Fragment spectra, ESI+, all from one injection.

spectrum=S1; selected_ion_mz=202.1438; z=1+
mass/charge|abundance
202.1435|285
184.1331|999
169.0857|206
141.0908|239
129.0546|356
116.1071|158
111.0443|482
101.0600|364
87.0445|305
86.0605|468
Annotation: Ion C10H20NO3+, likely [M+H]+ of C10H19NO3; structure open. Confidence 0.89. Observed at 0.9 min.
Peak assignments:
  m/z 202.1435 C10H20NO3+ (precursor)
  m/z 184.1331 C10H18NO2+ (loss of H2O)
  m/z 141.0908 C8H13O2+ (loss of C2H7NO)
  m/z 129.0546 C6H9O3+ (loss of C4H11N)
  m/z 116.1071 C6H14NO+ (loss of C4H6O2)
  m/z 111.0443 C6H7O2+ (loss of C4H13NO)
  m/z 101.0600 C5H9O2+ (loss of C5H11NO)
  m/z 87.0445 C4H7O2+ (loss of C6H13NO)
  m/z 86.0605 C4H8NO+ (loss of C6H12O2)

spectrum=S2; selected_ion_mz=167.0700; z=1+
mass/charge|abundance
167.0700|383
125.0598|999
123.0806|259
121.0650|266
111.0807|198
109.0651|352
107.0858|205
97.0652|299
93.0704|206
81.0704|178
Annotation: Precursor ion composition C9H11O3+; no structure assigned. Observed at 1.0 min.
Peak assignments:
  m/z 167.0700 C9H11O3+ (precursor)
  m/z 125.0598 C7H9O2+ (loss of C2H2O)
  m/z 121.0650 C8H9O+ (loss of CH2O2)
  m/z 111.0807 C7H11O+ (loss of C2O2)
  m/z 109.0651 C7H9O+ (loss of C2H2O2)
  m/z 97.0652 C6H9O+ (loss of C3H2O2)
  m/z 93.0704 C7H9+ (loss of C2H2O3)
  m/z 81.0704 C6H9+ (loss of C3H2O3)

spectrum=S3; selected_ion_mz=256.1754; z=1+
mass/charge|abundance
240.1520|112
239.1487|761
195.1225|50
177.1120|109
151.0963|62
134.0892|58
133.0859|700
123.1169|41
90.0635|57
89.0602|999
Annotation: C10H22O6, seen as [M+NH4]+; assigned to pentaethylene glycol, OCCOCCOCCOCCOCCO. Class: Organooxygen compounds. Confidence 0.91. Observed at 1.0 min.
Peak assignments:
  m/z 239.1487 C10H23O6+ (loss of NH3)
  m/z 195.1225 C8H19O5+ (loss of C2H7NO)
  m/z 177.1120 C8H17O4+ (loss of C2H9NO2)
  m/z 151.0963 C6H15O4+ (loss of C4H11NO2)
  m/z 133.0859 C6H13O3+ (loss of C4H13NO3)
  m/z 123.1169 C9H15+ (loss of CH11NO6)
  m/z 89.0602 C4H9O2+ (loss of C6H17NO4)
Chance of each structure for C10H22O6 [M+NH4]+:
  pentaethylene glycol, OCCOCCOCCOCCOCCO: 0.91
  other: 0.09

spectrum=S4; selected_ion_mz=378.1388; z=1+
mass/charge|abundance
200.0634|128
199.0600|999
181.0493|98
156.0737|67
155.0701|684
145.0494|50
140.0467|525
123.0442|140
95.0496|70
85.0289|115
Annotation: [M+NH4]+ of C15H20O10: Glucosyringic acid, COc1cc(C(=O)O)cc(OC)c1OC1OC(CO)C(O)C(O)C1O, or an isomer much like it. Class: Tannins. Confidence 0.94. Observed at 1.0 min.
Peak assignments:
  m/z 199.0600 C9H11O5+ (loss of C6H13NO5)
  m/z 181.0493 C9H9O4+ (loss of C6H15NO6)
  m/z 155.0701 C8H11O3+
  m/z 145.0494 C6H9O4+
  m/z 140.0467 C7H8O3+•
  m/z 123.0442 C7H7O2+
  m/z 95.0496 C6H7O+
  m/z 85.0289 C4H5O2+
Chance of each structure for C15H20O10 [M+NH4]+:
  Glucosyringic acid, COc1cc(C(=O)O)cc(OC)c1OC1OC(CO)C(O)C(O)C1O: 0.40
  Benzoic acid + 1O, 2MeO, O-Hex, COc1cc(C(=O)OC2OC(CO)C(O)C(O)C2O)cc(OC)c1O: 0.12
  other: 0.48

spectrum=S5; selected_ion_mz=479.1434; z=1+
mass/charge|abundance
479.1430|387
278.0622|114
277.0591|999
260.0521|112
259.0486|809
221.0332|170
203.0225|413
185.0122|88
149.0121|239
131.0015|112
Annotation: Not annotated. Observed at 1.1 min.

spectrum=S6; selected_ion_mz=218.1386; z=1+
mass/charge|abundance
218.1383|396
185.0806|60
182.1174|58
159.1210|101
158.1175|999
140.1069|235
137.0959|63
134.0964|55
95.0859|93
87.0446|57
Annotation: Ion formula C10H20NO4+; adduct and structure open. Confidence 1.00. Observed at 1.1 min.
Peak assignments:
  m/z 218.1383 C10H20NO4+ (precursor)
  m/z 182.1174 C10H16NO2+ (loss of 2 H2O)
  m/z 158.1175 C8H16NO2+ (loss of C2H4O2)
  m/z 140.1069 C8H14NO+ (loss of C2H6O3)
  m/z 137.0959 C9H13O+ (loss of CH7NO3)
  m/z 134.0964 C9H12N+ (loss of CH8O4)
  m/z 95.0859 C7H11+ (loss of C3H9NO4)
  m/z 87.0446 C4H7O2+ (loss of C6H13NO2)

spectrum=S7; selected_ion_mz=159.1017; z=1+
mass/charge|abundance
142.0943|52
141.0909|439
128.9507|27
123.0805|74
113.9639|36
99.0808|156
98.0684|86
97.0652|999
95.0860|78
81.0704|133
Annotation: Ion C8H15O3+, likely [M+H]+ of C8H14O3; structure open. Confidence 0.96. Observed at 1.2 min.
Peak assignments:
  m/z 141.0909 C8H13O2+ (loss of H2O)
  m/z 99.0808 C6H11O+ (loss of C2H4O2)
  m/z 97.0652 C6H9O+ (loss of C2H6O2)
  m/z 95.0860 C7H11+ (loss of CH2O2 + H2O)
  m/z 81.0704 C6H9+ (loss of C2H6O3)

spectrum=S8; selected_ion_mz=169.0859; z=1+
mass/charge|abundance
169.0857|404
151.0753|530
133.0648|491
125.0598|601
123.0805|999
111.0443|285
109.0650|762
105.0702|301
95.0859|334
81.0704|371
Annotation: Ion formula C9H13O3+; adduct and structure open. Confidence 1.00. Observed at 1.2 min.
Peak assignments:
  m/z 169.0857 C9H13O3+ (precursor)
  m/z 151.0753 C9H11O2+ (loss of H2O)
  m/z 133.0648 C9H9O+ (loss of 2 H2O)
  m/z 125.0598 C7H9O2+ (loss of C2H4O)
  m/z 111.0443 C6H7O2+ (loss of C3H6O)
  m/z 109.0650 C7H9O+ (loss of C2H4O2)
  m/z 105.0702 C8H9+ (loss of CH2O2 + H2O)
  m/z 95.0859 C7H11+ (loss of C2H2O3)
  m/z 81.0704 C6H9+ (loss of C3H4O3)

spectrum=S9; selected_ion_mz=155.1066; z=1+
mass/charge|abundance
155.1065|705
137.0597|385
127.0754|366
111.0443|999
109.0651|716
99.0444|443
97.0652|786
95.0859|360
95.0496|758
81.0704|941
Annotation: Ion formula C9H15O2+; adduct and structure open. Confidence 1.00. Observed at 1.4 min.
Peak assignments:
  m/z 155.1065 C9H15O2+ (precursor)
  m/z 127.0754 C7H11O2+ (loss of C2H4)
  m/z 111.0443 C6H7O2+ (loss of C3H8)
  m/z 109.0651 C7H9O+ (loss of C2H6O)
  m/z 99.0444 C5H7O2+ (loss of C4H8)
  m/z 97.0652 C6H9O+ (loss of C3H6O)
  m/z 95.0859 C7H11+ (loss of C2H4O2)
  m/z 95.0496 C6H7O+ (loss of C3H8O)
  m/z 81.0704 C6H9+ (loss of C3H6O2)

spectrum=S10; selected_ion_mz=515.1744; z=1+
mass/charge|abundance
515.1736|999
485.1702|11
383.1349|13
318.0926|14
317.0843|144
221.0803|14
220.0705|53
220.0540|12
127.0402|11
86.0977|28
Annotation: No confident match or formula. Observed at 1.4 min.

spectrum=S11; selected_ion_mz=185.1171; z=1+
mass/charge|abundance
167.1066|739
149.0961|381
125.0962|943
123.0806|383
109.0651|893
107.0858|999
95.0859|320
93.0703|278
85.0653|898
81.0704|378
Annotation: Ion C10H17O3+, likely [M+H]+ of C10H16O3; structure open. Confidence 0.91. Observed at 1.5 min.
Peak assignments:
  m/z 167.1066 C10H15O2+ (loss of H2O)
  m/z 149.0961 C10H13O+ (loss of 2 H2O)
  m/z 109.0651 C7H9O+ (loss of C3H8O2)
  m/z 107.0858 C8H11+ (loss of C2H6O3)
  m/z 95.0859 C7H11+ (loss of C3H6O3)
  m/z 93.0703 C7H9+ (loss of C3H8O3)
  m/z 85.0653 C5H9O+ (loss of C5H8O2)
  m/z 81.0704 C6H9+ (loss of C4H8O3)
Chance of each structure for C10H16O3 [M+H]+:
  3-isopropenyl-6-oxoheptanoic acid, C=C(C)C(CCC(C)=O)CC(=O)O: 0.14
  other: 0.86

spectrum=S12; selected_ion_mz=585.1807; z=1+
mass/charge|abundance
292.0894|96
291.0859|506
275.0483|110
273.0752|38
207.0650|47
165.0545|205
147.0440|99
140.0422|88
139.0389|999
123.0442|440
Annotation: Ion formula C26H33O15+; adduct and structure open. Class: Flavonoids. Confidence 1.00. Observed at 1.6 min.
Peak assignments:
  m/z 291.0859 C15H15O6+
  m/z 207.0650 C11H11O4+
  m/z 165.0545 C9H9O3+
  m/z 147.0440 C9H7O2+
  m/z 139.0389 C7H7O3+
  m/z 123.0442 C7H7O2+

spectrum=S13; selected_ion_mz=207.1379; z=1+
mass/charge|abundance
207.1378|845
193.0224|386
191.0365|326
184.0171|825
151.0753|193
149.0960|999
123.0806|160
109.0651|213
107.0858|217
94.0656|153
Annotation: Ion formula C13H19O2+; adduct and structure open. Confidence 1.00. Observed at 1.6 min.
Peak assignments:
  m/z 207.1378 C13H19O2+ (precursor)
  m/z 151.0753 C9H11O2+ (loss of C4H8)
  m/z 149.0960 C10H13O+ (loss of C3H6O)
  m/z 109.0651 C7H9O+ (loss of C6H10O)
  m/z 107.0858 C8H11+ (loss of C5H8O2)
Chance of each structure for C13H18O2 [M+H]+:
  CC1=CCC2(O1)C(C)=CC(=O)CC2(C)C: 0.25
  4-Oxo-b-ionone, CC(=O)C=CC1=C(C)C(=O)CCC1(C)C: 0.20
  other: 0.55

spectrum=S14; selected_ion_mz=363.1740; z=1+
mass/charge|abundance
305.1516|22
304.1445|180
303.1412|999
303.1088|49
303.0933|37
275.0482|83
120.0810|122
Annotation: Not annotated. Observed at 1.6 min.

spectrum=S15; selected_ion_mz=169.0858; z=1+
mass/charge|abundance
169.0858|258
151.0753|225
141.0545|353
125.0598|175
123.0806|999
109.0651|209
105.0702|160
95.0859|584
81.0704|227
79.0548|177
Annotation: Ion formula C9H13O3+; adduct and structure open. Confidence 1.00. Observed at 1.6 min.
Peak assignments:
  m/z 169.0858 C9H13O3+ (precursor)
  m/z 151.0753 C9H11O2+ (loss of H2O)
  m/z 141.0545 C7H9O3+ (loss of C2H4)
  m/z 125.0598 C7H9O2+ (loss of C2H4O)
  m/z 109.0651 C7H9O+ (loss of C2H4O2)
  m/z 105.0702 C8H9+ (loss of CH2O2 + H2O)
  m/z 95.0859 C7H11+ (loss of C2H2O3)
  m/z 81.0704 C6H9+ (loss of C3H4O3)
  m/z 79.0548 C6H7+ (loss of C3H6O3)

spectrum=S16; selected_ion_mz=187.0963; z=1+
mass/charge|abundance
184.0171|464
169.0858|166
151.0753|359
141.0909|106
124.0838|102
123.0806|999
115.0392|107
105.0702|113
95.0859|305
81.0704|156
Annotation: Ion C9H15O4+, likely [M+H]+ of C9H14O4; structure open. Confidence 0.90. Observed at 1.6 min.
Peak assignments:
  m/z 169.0858 C9H13O3+ (loss of H2O)
  m/z 151.0753 C9H11O2+ (loss of 2 H2O)
  m/z 141.0909 C8H13O2+ (loss of CH2O2)
  m/z 115.0392 C5H7O3+ (loss of C4H8O)
  m/z 105.0702 C8H9+ (loss of CH6O4)
  m/z 95.0859 C7H11+ (loss of C2H4O4)
  m/z 81.0704 C6H9+ (loss of C3H6O4)

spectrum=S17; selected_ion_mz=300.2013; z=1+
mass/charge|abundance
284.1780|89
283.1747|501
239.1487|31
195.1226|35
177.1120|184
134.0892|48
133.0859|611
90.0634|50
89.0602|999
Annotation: C12H26O7, seen as [M+NH4]+; assigned to Hexaethylene glycol, OCCOCCOCCOCCOCCOCCO. Class: Organooxygen compounds. Confidence 0.94. Observed at 1.6 min.
Peak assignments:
  m/z 283.1747 C12H27O7+ (loss of NH3)
  m/z 133.0859 C6H13O3+ (loss of C6H17NO4)
  m/z 89.0602 C4H9O2+
Chance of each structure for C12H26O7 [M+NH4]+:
  Hexaethylene glycol, OCCOCCOCCOCCOCCOCCO: 0.94
  other: 0.06

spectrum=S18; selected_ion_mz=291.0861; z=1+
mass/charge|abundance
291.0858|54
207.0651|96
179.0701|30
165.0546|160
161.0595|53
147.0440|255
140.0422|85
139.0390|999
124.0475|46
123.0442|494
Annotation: Putatively epicatechin (C15H14O6, [M+H]+): Oc1cc(O)c2c(c1)OC(c1ccc(O)c(O)c1)C(O)C2 Ambiguous: 3`,4,4`,5,7-Pentahydroxyflavan (Oc1cc(O)c2c(c1)OC(c1ccc(O)c(O)c1)CC2O) fits too. Belongs to Phenylpropanoids and polyketides > Flavonoids. Co-elutes with S12, which gives this ion as a fragment: possibly formed in the source. Observed at 1.6 min.
Peak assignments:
  m/z 291.0858 C15H15O6+ (precursor)
  m/z 207.0651 C11H11O4+ (loss of C4H4O2)
  m/z 179.0701 C10H11O3+ (loss of C5H4O3)
  m/z 165.0546 C9H9O3+ (loss of C6H6O3)
  m/z 161.0595 C10H9O2+ (loss of C5H6O4)
  m/z 147.0440 C9H7O2+ (loss of C6H8O4)
  m/z 139.0390 C7H7O3+ (loss of C8H8O3)
  m/z 123.0442 C7H7O2+ (loss of C8H8O4)

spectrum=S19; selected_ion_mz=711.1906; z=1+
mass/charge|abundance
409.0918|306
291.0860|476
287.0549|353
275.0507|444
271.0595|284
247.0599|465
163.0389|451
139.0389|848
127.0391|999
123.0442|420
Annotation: Ion C35H35O16+, likely [M+H]+ of C35H34O16; structure open. Class: Flavonoids. Confidence 0.98. Observed at 1.6 min.
Peak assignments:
  m/z 409.0918 C22H17O8+
  m/z 291.0860 C15H15O6+
  m/z 287.0549 C15H11O6+
  m/z 271.0595 C15H11O5+
  m/z 247.0599 C13H11O5+
  m/z 163.0389 C9H7O3+
  m/z 139.0389 C7H7O3+
  m/z 127.0391 C6H7O3+
  m/z 123.0442 C7H7O2+
Chance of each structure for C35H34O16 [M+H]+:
  Oc1cc(O)c2c(c1)OC(c1ccc(O)c(O)c1)C(OC1OCC(O)C(O)C1O)C2c1c(O)cc(O)c2c1OC(c1ccc(O)c(O)c1)C(O)C2 (in silico): 0.16
  Oc1cc(O)c2c(c1)OC(c1ccc(O)c(O)c1)C(O)C2c1c(OC2OCC(O)C(O)C2O)cc(O)c2c1OC(c1ccc(O)c(O)c1)C(O)C2: 0.06
  other: 0.78

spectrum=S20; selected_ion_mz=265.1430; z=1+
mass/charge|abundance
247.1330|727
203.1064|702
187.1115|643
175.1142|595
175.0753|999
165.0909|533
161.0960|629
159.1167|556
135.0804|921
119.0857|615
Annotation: Not annotated. Observed at 1.6 min.

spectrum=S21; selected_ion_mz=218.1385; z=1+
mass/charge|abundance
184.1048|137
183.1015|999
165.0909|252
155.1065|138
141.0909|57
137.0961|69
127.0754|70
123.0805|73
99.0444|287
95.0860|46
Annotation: Ion C10H20NO4+, likely [M+NH4]+ of C10H16O4; structure open. Confidence 0.99. Observed at 1.6 min.
Peak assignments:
  m/z 183.1015 C10H15O3+ (loss of H2O + NH3)
  m/z 165.0909 C10H13O2+ (loss of 2 H2O + NH3)
  m/z 155.1065 C9H15O2+ (loss of CH5NO2)
  m/z 141.0909 C8H13O2+ (loss of C2H7NO2)
  m/z 137.0961 C9H13O+ (loss of CH7NO3)
  m/z 127.0754 C7H11O2+ (loss of C3H9NO2)
  m/z 99.0444 C5H7O2+ (loss of C5H13NO2)
  m/z 95.0860 C7H11+ (loss of C3H9NO4)
Chance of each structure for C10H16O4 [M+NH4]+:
  6,9-dioxo-decanoic acid, CC(=O)CCC(=O)CCCCC(=O)O: 0.18
  other: 0.82

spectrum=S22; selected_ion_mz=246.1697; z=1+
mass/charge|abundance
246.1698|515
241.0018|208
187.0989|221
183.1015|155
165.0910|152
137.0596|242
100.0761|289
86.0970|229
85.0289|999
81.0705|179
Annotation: Ion formula C12H24NO4+; adduct and structure open. Confidence 0.93. Observed at 1.6 min.
Peak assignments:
  m/z 246.1698 C12H24NO4+ (precursor)
  m/z 183.1015 C10H15O3+ (loss of C2H9NO)
  m/z 165.0910 C10H13O2+ (loss of C2H11NO2)
  m/z 100.0761 C5H10NO+ (loss of C7H14O3)
  m/z 86.0970 C5H12N+ (loss of C7H12O4)
  m/z 85.0289 C4H5O2+ (loss of C8H19NO2)
  m/z 81.0705 C6H9+ (loss of C6H15NO4)

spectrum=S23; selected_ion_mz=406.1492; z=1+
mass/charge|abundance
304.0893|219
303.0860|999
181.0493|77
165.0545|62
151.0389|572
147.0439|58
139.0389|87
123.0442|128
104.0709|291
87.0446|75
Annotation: Ion C20H24NO8+, likely [M+H]+ of C20H23NO8; structure open. Class: Flavonoids. Confidence 0.95. Observed at 1.6 min.
Peak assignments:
  m/z 303.0860 C16H15O6+ (loss of C4H9NO2)
  m/z 181.0493 C9H9O4+
  m/z 165.0545 C9H9O3+
  m/z 151.0389 C8H7O3+
  m/z 147.0439 C9H7O2+
  m/z 139.0389 C7H7O3+
  m/z 123.0442 C7H7O2+
  m/z 104.0709 C4H10NO2+
  m/z 87.0446 C4H7O2+
Chance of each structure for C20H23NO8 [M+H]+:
  O=C(O)CCCNCc1c(O)cc(O)c2c1OC(c1ccc(O)c(O)c1)C(O)C2 (in silico): 0.20
  other: 0.80

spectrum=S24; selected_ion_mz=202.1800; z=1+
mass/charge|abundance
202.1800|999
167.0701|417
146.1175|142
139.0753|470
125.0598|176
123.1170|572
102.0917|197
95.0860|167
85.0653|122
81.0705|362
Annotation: Ion formula C11H24NO2+; adduct and structure open. Confidence 1.00. Observed at 1.7 min.
Peak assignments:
  m/z 202.1800 C11H24NO2+ (precursor)
  m/z 123.1170 C9H15+ (loss of C2H9NO2)
  m/z 95.0860 C7H11+ (loss of C4H13NO2)
  m/z 85.0653 C5H9O+ (loss of C6H15NO)
  m/z 81.0705 C6H9+ (loss of C5H15NO2)

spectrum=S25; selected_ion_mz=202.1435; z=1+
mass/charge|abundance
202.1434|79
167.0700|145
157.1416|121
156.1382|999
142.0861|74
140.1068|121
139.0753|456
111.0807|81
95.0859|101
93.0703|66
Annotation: Ion C10H20NO3+, likely [M+H]+ of C10H19NO3; structure open. Class: Carboxylic acids and derivatives. Confidence 0.84. Observed at 1.8 min.
Peak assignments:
  m/z 202.1434 C10H20NO3+ (precursor)
  m/z 156.1382 C9H18NO+ (loss of CH2O2)
  m/z 142.0861 C7H12NO2+ (loss of C3H8O)
  m/z 140.1068 C8H14NO+ (loss of C2H6O2)
  m/z 139.0753 C8H11O2+ (loss of C2H9NO)
  m/z 111.0807 C7H11O+ (loss of C3H9NO2)
  m/z 95.0859 C7H11+ (loss of C3H9NO3)
  m/z 93.0703 C7H9+ (loss of C3H11NO3)

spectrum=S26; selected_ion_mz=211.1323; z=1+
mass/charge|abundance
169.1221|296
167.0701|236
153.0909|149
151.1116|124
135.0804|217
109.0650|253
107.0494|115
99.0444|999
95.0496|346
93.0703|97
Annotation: Ion formula C12H19O3+; adduct and structure open. Confidence 1.00. Observed at 1.8 min.
Peak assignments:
  m/z 169.1221 C10H17O2+ (loss of C2H2O)
  m/z 167.0701 C9H11O3+ (loss of C3H8)
  m/z 153.0909 C9H13O2+ (loss of C3H6O)
  m/z 151.1116 C10H15O+ (loss of C2H4O2)
  m/z 135.0804 C9H11O+ (loss of C3H8O2)
  m/z 109.0650 C7H9O+ (loss of C5H10O2)
  m/z 107.0494 C7H7O+ (loss of C5H12O2)
  m/z 99.0444 C5H7O2+ (loss of C7H12O)
  m/z 95.0496 C6H7O+ (loss of C6H12O2)
  m/z 93.0703 C7H9+ (loss of C5H10O3)

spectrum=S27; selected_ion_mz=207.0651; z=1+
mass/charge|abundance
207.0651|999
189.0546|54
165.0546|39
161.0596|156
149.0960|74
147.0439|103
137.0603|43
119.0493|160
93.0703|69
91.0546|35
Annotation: Ion formula C11H11O4+; adduct and structure open. Confidence 0.99. Observed at 1.8 min.
Peak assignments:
  m/z 207.0651 C11H11O4+ (precursor)
  m/z 189.0546 C11H9O3+ (loss of H2O)
  m/z 165.0546 C9H9O3+ (loss of C2H2O)
  m/z 161.0596 C10H9O2+ (loss of CH2O2)
  m/z 147.0439 C9H7O2+ (loss of C2H4O2)
  m/z 137.0603 C8H9O2+ (loss of C3H2O2)
  m/z 119.0493 C8H7O+ (loss of C3H4O3)
  m/z 93.0703 C7H9+ (loss of C4H2O4)
  m/z 91.0546 C7H7+ (loss of C4H4O4)

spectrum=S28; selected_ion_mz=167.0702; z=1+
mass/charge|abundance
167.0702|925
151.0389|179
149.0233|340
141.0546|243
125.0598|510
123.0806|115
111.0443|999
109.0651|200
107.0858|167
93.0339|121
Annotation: Ion formula C9H11O3+; adduct and structure open. Confidence 1.00. Observed at 1.8 min.
Peak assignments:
  m/z 167.0702 C9H11O3+ (precursor)
  m/z 151.0389 C8H7O3+ (loss of CH4)
  m/z 141.0546 C7H9O3+ (loss of C2H2)
  m/z 125.0598 C7H9O2+ (loss of C2H2O)
  m/z 111.0443 C6H7O2+ (loss of C3H4O)
  m/z 109.0651 C7H9O+ (loss of C2H2O2)
  m/z 93.0339 C6H5O+ (loss of C3H6O2)

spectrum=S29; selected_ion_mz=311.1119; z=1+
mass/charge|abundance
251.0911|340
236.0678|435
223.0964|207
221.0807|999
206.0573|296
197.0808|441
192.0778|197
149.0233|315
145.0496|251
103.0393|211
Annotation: Ion formula C15H19O7+; adduct and structure open. Confidence 0.99. Observed at 1.9 min.
Peak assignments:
  m/z 251.0911 C13H15O5+ (loss of C2H4O2)
  m/z 236.0678 C12H12O5+•
  m/z 223.0964 C12H15O4+ (loss of C3H4O3)
  m/z 221.0807 C12H13O4+ (loss of C3H6O3)
  m/z 206.0573 C11H10O4+•
  m/z 197.0808 C10H13O4+ (loss of C5H6O3)
  m/z 192.0778 C11H12O3+•
  m/z 149.0233 C8H5O3+ (loss of C7H14O4)
  m/z 145.0496 C6H9O4+ (loss of C9H10O3)
  m/z 103.0393 C4H7O3+

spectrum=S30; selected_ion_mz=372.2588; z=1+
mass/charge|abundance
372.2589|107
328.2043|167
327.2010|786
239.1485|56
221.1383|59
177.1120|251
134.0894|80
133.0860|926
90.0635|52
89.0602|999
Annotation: Ion C16H38NO8+, likely [M+NH4]+ of C16H34O8; structure open. Class: Organooxygen compounds. Confidence 0.94. Observed at 1.9 min.
Peak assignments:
  m/z 372.2589 C16H38NO8+ (precursor)
  m/z 327.2010 C14H31O8+ (loss of C2H7N)
  m/z 239.1485 C10H23O6+ (loss of C6H15NO2)
  m/z 177.1120 C8H17O4+ (loss of C8H21NO4)
  m/z 133.0860 C6H13O3+
  m/z 89.0602 C4H9O2+
Chance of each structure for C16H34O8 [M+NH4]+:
  CCOCCOCCOCCOCCOCCOCCOCCO: 0.20
  other: 0.80

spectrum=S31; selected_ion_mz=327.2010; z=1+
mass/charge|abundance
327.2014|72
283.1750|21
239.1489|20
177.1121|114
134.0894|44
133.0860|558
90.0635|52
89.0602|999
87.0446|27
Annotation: Ion formula C14H31O8+; adduct and structure open. Class: Organooxygen compounds. Confidence 1.00. Observed at 1.9 min.
Peak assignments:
  m/z 327.2014 C14H31O8+ (precursor)
  m/z 177.1121 C8H17O4+ (loss of C6H14O4)
  m/z 133.0860 C6H13O3+ (loss of C8H18O5)
  m/z 89.0602 C4H9O2+

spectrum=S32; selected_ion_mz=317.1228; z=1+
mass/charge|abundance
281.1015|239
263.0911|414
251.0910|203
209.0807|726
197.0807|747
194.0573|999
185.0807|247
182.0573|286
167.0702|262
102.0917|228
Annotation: Ion C14H21O8+, likely [M+H]+ of C14H20O8; structure open. Confidence 0.97. Observed at 1.9 min.
Peak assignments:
  m/z 281.1015 C14H17O6+ (loss of 2 H2O)
  m/z 263.0911 C14H15O5+ (loss of 3 H2O)
  m/z 251.0910 C13H15O5+ (loss of CH6O3)
  m/z 209.0807 C11H13O4+ (loss of C3H8O4)
  m/z 197.0807 C10H13O4+ (loss of C4H8O4)
  m/z 194.0573 C10H10O4+•
  m/z 185.0807 C9H13O4+ (loss of C5H8O4)
  m/z 182.0573 C9H10O4+•
  m/z 167.0702 C9H11O3+ (loss of C5H10O5)

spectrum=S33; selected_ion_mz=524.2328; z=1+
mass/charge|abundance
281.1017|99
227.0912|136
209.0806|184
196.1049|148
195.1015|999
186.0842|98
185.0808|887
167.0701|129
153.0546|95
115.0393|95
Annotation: Ion C22H38NO13+, likely [M+NH4]+ of C22H34O13; structure open. Confidence 0.98. Observed at 1.9 min.
Peak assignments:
  m/z 281.1017 C14H17O6+
  m/z 227.0912 C11H15O5+
  m/z 209.0806 C11H13O4+
  m/z 195.1015 C11H15O3+
  m/z 185.0808 C9H13O4+
  m/z 167.0701 C9H11O3+
  m/z 153.0546 C8H9O3+
  m/z 115.0393 C5H7O3+

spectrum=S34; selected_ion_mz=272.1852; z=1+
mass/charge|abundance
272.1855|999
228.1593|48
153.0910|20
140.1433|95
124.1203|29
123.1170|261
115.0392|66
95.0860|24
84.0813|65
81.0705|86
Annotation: Ion C14H26NO4+, likely [M+H]+ of C14H25NO4; structure open. Confidence 0.94. Observed at 1.9 min.
Peak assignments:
  m/z 272.1855 C14H26NO4+ (precursor)
  m/z 228.1593 C12H22NO3+ (loss of C2H4O)
  m/z 153.0910 C9H13O2+ (loss of C5H13NO2)
  m/z 140.1433 C9H18N+ (loss of C5H8O4)
  m/z 123.1170 C9H15+ (loss of C5H11NO4)
  m/z 115.0392 C5H7O3+ (loss of C9H19NO)
  m/z 95.0860 C7H11+ (loss of C7H15NO4)
  m/z 84.0813 C5H10N+ (loss of C9H16O4)
  m/z 81.0705 C6H9+ (loss of C8H17NO4)
Chance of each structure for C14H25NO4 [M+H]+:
  CC1(C)CC(OC(=O)CCCC(=O)O)CC(C)(C)N1: 0.39
  COC(=O)CCC(=O)OC1CC(C)(C)NC(C)(C)C1: 0.24
  CC(CC(=O)OC1CC(C)(C)NC(C)(C)C1)C(=O)O: 0.05
  other: 0.32

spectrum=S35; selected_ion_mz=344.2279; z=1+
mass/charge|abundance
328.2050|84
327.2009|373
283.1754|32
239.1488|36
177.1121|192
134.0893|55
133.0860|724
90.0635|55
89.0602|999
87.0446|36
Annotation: C14H30O8, seen as [M+NH4]+; assigned to heptaethylene glycol, OCCOCCOCCOCCOCCOCCOCCO. Class: Organooxygen compounds. Confidence 0.96. Observed at 1.9 min.
Peak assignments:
  m/z 327.2009 C14H31O8+ (loss of NH3)
  m/z 177.1121 C8H17O4+ (loss of C6H17NO4)
  m/z 133.0860 C6H13O3+
  m/z 89.0602 C4H9O2+
Chance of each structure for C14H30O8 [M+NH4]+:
  heptaethylene glycol, OCCOCCOCCOCCOCCOCCOCCO: 0.96
  other: 0.04

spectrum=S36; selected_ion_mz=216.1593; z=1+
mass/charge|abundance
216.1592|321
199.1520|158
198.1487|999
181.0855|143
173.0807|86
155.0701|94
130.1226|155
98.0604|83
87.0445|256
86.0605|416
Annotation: Ion C11H22NO3+, likely [M+H]+ of C11H21NO3; structure open. Class: Carboxylic acids and derivatives. Confidence 0.90. Observed at 1.9 min.
Peak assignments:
  m/z 216.1592 C11H22NO3+ (precursor)
  m/z 198.1487 C11H20NO2+ (loss of H2O)
  m/z 130.1226 C7H16NO+ (loss of C4H6O2)
  m/z 98.0604 C5H8NO+ (loss of C6H14O2)
  m/z 87.0445 C4H7O2+ (loss of C7H15NO)
  m/z 86.0605 C4H8NO+ (loss of C7H14O2)

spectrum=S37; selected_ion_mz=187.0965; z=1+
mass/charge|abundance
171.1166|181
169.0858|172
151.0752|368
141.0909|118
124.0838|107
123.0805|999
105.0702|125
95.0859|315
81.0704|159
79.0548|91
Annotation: Ion C9H15O4+, likely [M+H]+ of C9H14O4; structure open. Confidence 0.81. Observed at 1.9 min.
Peak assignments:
  m/z 169.0858 C9H13O3+ (loss of H2O)
  m/z 151.0752 C9H11O2+ (loss of 2 H2O)
  m/z 141.0909 C8H13O2+ (loss of CH2O2)
  m/z 105.0702 C8H9+ (loss of CH6O4)
  m/z 95.0859 C7H11+ (loss of C2H4O4)
  m/z 81.0704 C6H9+ (loss of C3H6O4)
  m/z 79.0548 C6H7+ (loss of C3H8O4)

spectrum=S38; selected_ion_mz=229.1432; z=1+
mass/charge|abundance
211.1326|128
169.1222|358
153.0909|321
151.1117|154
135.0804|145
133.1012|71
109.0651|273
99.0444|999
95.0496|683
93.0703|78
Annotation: Ion C12H21O4+, likely [M+H]+ of C12H20O4; structure open. Confidence 0.96. Observed at 2.0 min.
Peak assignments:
  m/z 211.1326 C12H19O3+ (loss of H2O)
  m/z 169.1222 C10H17O2+ (loss of C2H4O2)
  m/z 153.0909 C9H13O2+ (loss of C3H8O2)
  m/z 151.1117 C10H15O+ (loss of C2H6O3)
  m/z 135.0804 C9H11O+ (loss of C3H10O3)
  m/z 133.1012 C10H13+ (loss of C2H8O4)
  m/z 109.0651 C7H9O+ (loss of C5H12O3)
  m/z 99.0444 C5H7O2+ (loss of C7H14O2)
  m/z 95.0496 C6H7O+ (loss of C6H14O3)
  m/z 93.0703 C7H9+ (loss of C5H12O4)

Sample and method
Source given for the study: environmental samples
MS platform: Q-Exactive
Preparation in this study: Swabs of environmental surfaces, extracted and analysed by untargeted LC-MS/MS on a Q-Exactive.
Material: environmental swab
Setting: human habitat
Study: MS Human Habitat Group 2
Keywords: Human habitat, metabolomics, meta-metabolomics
